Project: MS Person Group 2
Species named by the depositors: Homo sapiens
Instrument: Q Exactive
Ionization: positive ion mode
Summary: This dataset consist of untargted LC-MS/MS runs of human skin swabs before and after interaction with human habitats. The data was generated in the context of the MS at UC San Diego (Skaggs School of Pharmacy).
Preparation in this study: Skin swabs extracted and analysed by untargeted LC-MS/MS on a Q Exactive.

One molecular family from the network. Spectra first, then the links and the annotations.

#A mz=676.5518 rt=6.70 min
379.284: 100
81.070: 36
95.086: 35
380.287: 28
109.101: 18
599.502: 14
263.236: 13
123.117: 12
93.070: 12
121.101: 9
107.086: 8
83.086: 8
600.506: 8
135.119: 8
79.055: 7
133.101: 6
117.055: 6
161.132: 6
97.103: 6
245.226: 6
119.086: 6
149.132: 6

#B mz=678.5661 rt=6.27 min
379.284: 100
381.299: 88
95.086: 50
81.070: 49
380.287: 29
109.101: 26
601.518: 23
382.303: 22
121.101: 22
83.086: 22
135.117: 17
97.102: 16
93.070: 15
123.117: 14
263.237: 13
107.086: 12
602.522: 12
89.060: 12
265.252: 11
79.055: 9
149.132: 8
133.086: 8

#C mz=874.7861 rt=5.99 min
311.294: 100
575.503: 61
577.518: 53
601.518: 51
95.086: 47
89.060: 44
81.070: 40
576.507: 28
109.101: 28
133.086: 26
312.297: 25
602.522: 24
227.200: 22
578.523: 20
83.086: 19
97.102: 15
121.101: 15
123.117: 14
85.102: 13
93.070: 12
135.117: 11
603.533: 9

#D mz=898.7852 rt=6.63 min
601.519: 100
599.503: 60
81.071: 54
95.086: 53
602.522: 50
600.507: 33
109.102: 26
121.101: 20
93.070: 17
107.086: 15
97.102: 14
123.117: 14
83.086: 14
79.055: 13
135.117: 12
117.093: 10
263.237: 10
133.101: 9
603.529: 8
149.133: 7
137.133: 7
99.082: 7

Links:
D = A +C16H30 (222.233)
D = B +C16H28 (220.219)
C = B +C14H28 (196.220)

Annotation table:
D: Lipid: TG 54:5 (C57H100O6, [M+NH4]+).
A: Tentative composition C41H74NO6+.
B: Ion C41H76NO6+, likely [M+NH4]+ of C41H72O6; structure open. Estimated probability 0.95.
C: [M+NH4]+ of TG 52:3, C55H100O6 (rule-based lipid annotation).
